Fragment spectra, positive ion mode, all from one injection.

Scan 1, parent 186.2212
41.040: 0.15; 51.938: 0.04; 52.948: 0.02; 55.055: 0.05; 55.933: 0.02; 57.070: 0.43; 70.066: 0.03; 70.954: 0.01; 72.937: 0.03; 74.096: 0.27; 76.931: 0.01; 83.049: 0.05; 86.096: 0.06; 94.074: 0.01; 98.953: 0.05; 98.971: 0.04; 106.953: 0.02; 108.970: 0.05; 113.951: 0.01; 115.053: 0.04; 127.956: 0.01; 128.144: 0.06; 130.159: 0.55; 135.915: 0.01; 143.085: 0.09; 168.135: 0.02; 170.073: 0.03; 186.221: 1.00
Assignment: The ion is C12H28N+. Class: Organonitrogen compounds. (p = 1.00).
Peak formulas, by exact mass: m/z 55.055 C4H7+ loss of C8H21N; m/z 57.070 C4H9+ loss of C8H19N; m/z 74.096 C4H12N+ loss of C8H16; m/z 86.096 C5H12N+ loss of C7H16; m/z 128.144 C8H18N+ loss of C4H10; m/z 130.159 C8H20N+ loss of C4H8; m/z 186.221 C12H28N+ (precursor)

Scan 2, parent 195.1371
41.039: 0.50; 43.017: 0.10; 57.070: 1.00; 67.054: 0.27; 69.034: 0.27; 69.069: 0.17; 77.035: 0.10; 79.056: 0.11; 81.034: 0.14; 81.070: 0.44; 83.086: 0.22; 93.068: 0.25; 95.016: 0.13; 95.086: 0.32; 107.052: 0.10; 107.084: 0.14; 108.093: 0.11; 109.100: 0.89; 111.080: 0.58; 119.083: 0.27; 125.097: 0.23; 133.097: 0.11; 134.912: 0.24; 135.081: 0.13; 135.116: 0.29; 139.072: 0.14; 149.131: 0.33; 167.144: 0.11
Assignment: The ion is C12H19O2+. (p = 1.00).
Peak formulas, by exact mass: m/z 41.039 C3H5+ loss of C9H14O2; m/z 43.017 C2H3O+ loss of C10H16O; m/z 57.070 C4H9+ loss of C8H10O2; m/z 67.054 C5H7+ loss of C7H12O2; m/z 69.034 C4H5O+ loss of C8H14O; m/z 69.069 C5H9+ loss of C7H10O2; m/z 81.070 C6H9+ loss of C6H10O2; m/z 83.086 C6H11+ loss of C6H8O2; m/z 95.086 C7H11+ loss of C5H8O2; m/z 109.100 C8H13+ loss of C4H6O2; m/z 111.080 C7H11O+ loss of C5H8O; m/z 125.097 C8H13O+ loss of C4H6O; m/z 135.081 C9H11O+ loss of C3H8O; m/z 135.116 C10H15+ loss of C2H4O2

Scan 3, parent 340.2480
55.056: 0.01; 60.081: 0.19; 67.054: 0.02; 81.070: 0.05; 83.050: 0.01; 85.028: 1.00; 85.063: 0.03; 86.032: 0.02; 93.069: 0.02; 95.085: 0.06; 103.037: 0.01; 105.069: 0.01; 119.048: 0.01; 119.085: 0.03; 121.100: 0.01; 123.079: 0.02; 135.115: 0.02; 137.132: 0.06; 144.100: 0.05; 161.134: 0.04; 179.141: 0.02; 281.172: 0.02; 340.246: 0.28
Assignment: acylcarnitine; CAR 12:2; C19H33NO4; [M+H]+. Double-bond position and branching are not determined.
Peak formulas, by exact mass: m/z 60.081 C3H10N+; m/z 81.070 C6H9+; m/z 85.028 C4H5O2+; m/z 95.085 C7H11+; m/z 137.132 C10H17+; m/z 340.246 C19H34NO4+ (precursor)

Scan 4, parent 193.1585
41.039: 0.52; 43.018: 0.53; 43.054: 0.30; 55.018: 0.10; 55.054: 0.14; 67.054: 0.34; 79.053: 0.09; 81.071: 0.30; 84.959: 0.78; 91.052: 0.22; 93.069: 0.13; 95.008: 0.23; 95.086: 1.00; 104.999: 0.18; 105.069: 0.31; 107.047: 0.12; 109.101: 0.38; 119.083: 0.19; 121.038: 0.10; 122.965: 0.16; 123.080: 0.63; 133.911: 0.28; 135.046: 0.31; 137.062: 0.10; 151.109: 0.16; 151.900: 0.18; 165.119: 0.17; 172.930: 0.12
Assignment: The ion is C13H21O+. (p = 0.96).
Chance of each structure for C13H20O [M+H]+: Damascone, CC=CC(=O)C1=C(C)CCCC1(C)C 0.23; 5,8-Megastigmadien-4-one, CC=CCC1=C(C)C(=O)CCC1(C)C 0.10; 3-but-3-enyl-2,4,4-trimethylcyclohex-2-en-1-one, C=CCCC1=C(C)C(=O)CCC1(C)C 0.09; CC1(C)CCCC2=C1CCC(C=O)C2 0.07; none of these 0.51
Peak formulas, by exact mass: m/z 41.039 C3H5+ loss of C10H16O; m/z 43.018 C2H3O+ loss of C11H18; m/z 43.054 C3H7+ loss of C10H14O; m/z 55.018 C3H3O+ loss of C10H18; m/z 55.054 C4H7+ loss of C9H14O; m/z 67.054 C5H7+ loss of C8H14O; m/z 81.071 C6H9+ loss of C7H12O; m/z 93.069 C7H9+ loss of C6H12O; m/z 95.086 C7H11+ loss of C6H10O; m/z 105.069 C8H9+ loss of C5H12O; m/z 109.101 C8H13+ loss of C5H8O; m/z 123.080 C8H11O+ loss of C5H10

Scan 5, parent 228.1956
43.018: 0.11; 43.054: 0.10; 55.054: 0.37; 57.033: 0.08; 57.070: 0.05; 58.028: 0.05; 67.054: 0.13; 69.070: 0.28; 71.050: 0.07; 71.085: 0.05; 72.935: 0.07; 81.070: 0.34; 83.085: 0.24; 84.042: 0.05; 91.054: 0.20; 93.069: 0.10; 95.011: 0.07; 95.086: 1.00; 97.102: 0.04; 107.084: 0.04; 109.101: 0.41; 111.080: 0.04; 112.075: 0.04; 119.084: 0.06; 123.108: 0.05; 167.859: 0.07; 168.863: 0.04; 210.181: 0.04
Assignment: The ion is C13H26NO2+. (p = 0.98).
Peak formulas, by exact mass: m/z 43.018 C2H3O+ loss of C11H23NO; m/z 43.054 C3H7+ loss of C10H19NO2; m/z 55.054 C4H7+ loss of C9H19NO2; m/z 57.033 C3H5O+ loss of C10H21NO; m/z 57.070 C4H9+ loss of C9H17NO2; m/z 58.028 C2H4NO+ loss of C11H22O; m/z 67.054 C5H7+ loss of C8H19NO2; m/z 69.070 C5H9+ loss of C8H17NO2; m/z 71.050 C4H7O+ loss of C9H19NO; m/z 71.085 C5H11+ loss of C8H15NO2; m/z 81.070 C6H9+ loss of C7H17NO2; m/z 83.085 C6H11+ loss of C7H15NO2; m/z 91.054 C7H7+ loss of C6H19NO2; m/z 93.069 C7H9+ loss of C6H17NO2; m/z 95.086 C7H11+ loss of C6H15NO2; m/z 97.102 C7H13+ loss of C6H13NO2; m/z 107.084 C8H11+ loss of C5H15NO2; m/z 109.101 C8H13+ loss of C5H13NO2; m/z 111.080 C7H11O+ loss of C6H15NO

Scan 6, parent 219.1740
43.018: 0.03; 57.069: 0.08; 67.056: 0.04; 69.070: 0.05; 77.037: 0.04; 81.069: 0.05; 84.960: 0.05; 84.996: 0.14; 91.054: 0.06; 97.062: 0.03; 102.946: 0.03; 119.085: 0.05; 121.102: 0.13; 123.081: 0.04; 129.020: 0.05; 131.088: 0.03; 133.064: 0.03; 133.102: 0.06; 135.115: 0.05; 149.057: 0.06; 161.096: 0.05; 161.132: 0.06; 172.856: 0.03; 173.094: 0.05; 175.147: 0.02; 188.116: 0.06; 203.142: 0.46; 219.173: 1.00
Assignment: The ion is C15H23O+. (p = 1.00).
Chance of each structure for C15H24O2 [M+H-H2O]+: 3,5-Di-tert-butyl-4-hydroxybenzyl alcohol, CC(C)(C)c1cc(CO)cc(C(C)(C)C)c1O 0.10; none of these 0.90
Peak formulas, by exact mass: m/z 43.018 C2H3O+ loss of C13H20; m/z 57.069 C4H9+ loss of C11H14O; m/z 69.070 C5H9+ loss of C10H14O; m/z 81.069 C6H9+ loss of C9H14O; m/z 91.054 C7H7+ loss of C8H16O; m/z 119.085 C9H11+ loss of C6H12O; m/z 121.102 C9H13+ loss of C6H10O; m/z 123.081 C8H11O+ loss of C7H12; m/z 133.064 C9H9O+ loss of C6H14; m/z 161.096 C11H13O+ loss of C4H10; m/z 161.132 C12H17+ loss of C3H6O; m/z 203.142 C14H19O+ loss of CH4; m/z 219.173 C15H23O+ (precursor)

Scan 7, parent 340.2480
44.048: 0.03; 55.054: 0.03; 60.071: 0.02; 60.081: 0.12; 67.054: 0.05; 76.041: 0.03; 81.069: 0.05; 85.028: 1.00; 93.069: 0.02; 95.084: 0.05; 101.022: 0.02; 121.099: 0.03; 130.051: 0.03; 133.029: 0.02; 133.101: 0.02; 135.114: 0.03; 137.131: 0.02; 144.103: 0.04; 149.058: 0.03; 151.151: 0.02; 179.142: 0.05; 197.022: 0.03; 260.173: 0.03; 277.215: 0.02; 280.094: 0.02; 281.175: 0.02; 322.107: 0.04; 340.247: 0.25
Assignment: acylcarnitine; CAR 12:2; C19H33NO4; [M+H]+.
Peak formulas, by exact mass: m/z 60.081 C3H10N+; m/z 67.054 C5H7+; m/z 81.069 C6H9+; m/z 85.028 C4H5O2+; m/z 179.142 C12H19O+ loss of C7H15NO3; m/z 340.247 C19H34NO4+ (precursor)

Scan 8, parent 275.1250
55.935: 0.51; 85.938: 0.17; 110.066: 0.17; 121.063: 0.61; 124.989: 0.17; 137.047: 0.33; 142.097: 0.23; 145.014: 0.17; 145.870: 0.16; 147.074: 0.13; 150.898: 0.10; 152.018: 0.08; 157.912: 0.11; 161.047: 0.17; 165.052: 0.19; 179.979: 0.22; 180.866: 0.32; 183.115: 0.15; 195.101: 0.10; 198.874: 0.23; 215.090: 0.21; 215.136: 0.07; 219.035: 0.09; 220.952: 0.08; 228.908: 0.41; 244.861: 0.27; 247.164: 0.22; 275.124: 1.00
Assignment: Not annotated.

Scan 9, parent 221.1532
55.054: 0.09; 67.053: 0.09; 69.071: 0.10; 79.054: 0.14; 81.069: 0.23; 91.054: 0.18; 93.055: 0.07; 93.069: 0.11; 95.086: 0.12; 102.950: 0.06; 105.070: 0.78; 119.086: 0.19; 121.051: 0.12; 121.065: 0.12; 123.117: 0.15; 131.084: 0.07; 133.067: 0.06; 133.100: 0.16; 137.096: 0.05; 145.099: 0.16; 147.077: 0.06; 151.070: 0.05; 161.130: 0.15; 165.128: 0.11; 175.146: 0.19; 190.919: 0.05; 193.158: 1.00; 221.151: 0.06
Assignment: The ion is C14H21O2+. (p = 1.00).
Peak formulas, by exact mass: m/z 55.054 C4H7+ loss of C10H14O2; m/z 67.053 C5H7+ loss of C9H14O2; m/z 79.054 C6H7+ loss of C8H14O2; m/z 81.069 C6H9+ loss of C8H12O2; m/z 91.054 C7H7+ loss of C7H14O2; m/z 95.086 C7H11+ loss of C7H10O2; m/z 105.070 C8H9+ loss of C6H12O2; m/z 119.086 C9H11+ loss of C5H10O2; m/z 121.065 C8H9O+ loss of C6H12O; m/z 123.117 C9H15+ loss of C5H6O2; m/z 133.100 C10H13+ loss of C4H8O2; m/z 137.096 C9H13O+ loss of C5H8O; m/z 165.128 C11H17O+ loss of C3H4O; m/z 193.158 C13H21O+ loss of CO; m/z 221.151 C14H21O2+ (precursor)

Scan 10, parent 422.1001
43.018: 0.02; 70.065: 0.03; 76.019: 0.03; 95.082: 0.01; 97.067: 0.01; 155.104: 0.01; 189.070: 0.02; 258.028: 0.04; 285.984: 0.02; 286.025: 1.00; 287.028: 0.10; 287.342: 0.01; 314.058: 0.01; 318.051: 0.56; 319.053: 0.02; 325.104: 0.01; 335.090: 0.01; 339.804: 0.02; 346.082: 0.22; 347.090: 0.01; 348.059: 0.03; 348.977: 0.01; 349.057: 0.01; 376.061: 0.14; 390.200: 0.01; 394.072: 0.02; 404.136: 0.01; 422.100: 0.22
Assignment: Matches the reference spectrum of O-Des[2-aminoethyl]-O-carboxymethyl dehydroamlodipine. Formula C20H20ClNO7, ion [M+H]+, structure CCOC(=O)c1c(COCC(=O)O)nc(C)c(C(=O)OC)c1-c1ccccc1Cl.
Peak formulas, by exact mass: m/z 286.025 C15H9ClNO3+ loss of C5H12O4; m/z 314.058 C17H13ClNO3+ loss of C3H8O4; m/z 318.051 C16H13ClNO4+ loss of C4H8O3; m/z 346.082 C18H17ClNO4+ (*Cc1nc(C)c(C(=O)OC)c(-c2ccccc2Cl)c1C(=O)OCC); m/z 422.100 C20H21ClNO7+ (precursor)

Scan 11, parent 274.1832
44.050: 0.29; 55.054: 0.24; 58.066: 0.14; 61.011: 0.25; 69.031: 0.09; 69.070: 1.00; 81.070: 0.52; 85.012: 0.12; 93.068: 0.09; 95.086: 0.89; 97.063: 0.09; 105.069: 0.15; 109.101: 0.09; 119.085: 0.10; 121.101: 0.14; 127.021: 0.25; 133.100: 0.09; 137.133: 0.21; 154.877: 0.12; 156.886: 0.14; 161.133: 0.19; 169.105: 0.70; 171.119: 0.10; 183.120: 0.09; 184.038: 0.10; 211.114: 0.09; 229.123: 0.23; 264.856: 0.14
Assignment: The ion is C14H28NO2S+. (p = 0.99).
Peak formulas, by exact mass: m/z 44.050 C2H6N+; m/z 55.054 C4H7+; m/z 58.066 C3H8N+; m/z 61.011 C2H5S+; m/z 69.070 C5H9+; m/z 81.070 C6H9+ loss of C8H19NO2S; m/z 95.086 C7H11+ loss of C7H17NO2S; m/z 105.069 C8H9+ loss of C6H19NO2S; m/z 109.101 C8H13+ loss of C6H15NO2S; m/z 119.085 C9H11+ loss of C5H17NO2S; m/z 121.101 C9H13+ loss of C5H15NO2S; m/z 127.021 C6H7OS+ loss of C8H21NO; m/z 171.119 C10H19S+ loss of C4H9NO2; m/z 183.120 C11H19S+ loss of C3H9NO2; m/z 211.114 C12H19OS+ loss of C2H9NO

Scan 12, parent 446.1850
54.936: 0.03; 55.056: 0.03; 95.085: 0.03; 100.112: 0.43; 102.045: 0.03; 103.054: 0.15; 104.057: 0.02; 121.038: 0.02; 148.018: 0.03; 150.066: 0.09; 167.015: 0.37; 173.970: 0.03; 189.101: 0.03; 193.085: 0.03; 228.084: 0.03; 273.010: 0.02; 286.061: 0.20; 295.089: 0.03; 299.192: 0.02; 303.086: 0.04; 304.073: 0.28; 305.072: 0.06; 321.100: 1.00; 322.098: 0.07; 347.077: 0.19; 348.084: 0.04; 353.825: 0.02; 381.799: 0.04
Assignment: Likely formula C21H27N5O4S ([M+H]+, ion C21H28N5O4S+). Class: Benzene and substituted derivatives. (p = 0.95).
Peak formulas, by exact mass: m/z 100.112 C6H14N+; m/z 103.054 C8H7+; m/z 150.066 C7H8N3O+; m/z 167.015 C8H7O2S+; m/z 286.061 C9H12N5O4S+ loss of C12H16; m/z 304.073 C14H14N3O3S+ loss of C7H14N2O; m/z 321.100 C14H17N4O3S+ loss of C7H11NO

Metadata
Source: Homo sapiens
Acquired on: 6545 Q-TOF LC/MS
Study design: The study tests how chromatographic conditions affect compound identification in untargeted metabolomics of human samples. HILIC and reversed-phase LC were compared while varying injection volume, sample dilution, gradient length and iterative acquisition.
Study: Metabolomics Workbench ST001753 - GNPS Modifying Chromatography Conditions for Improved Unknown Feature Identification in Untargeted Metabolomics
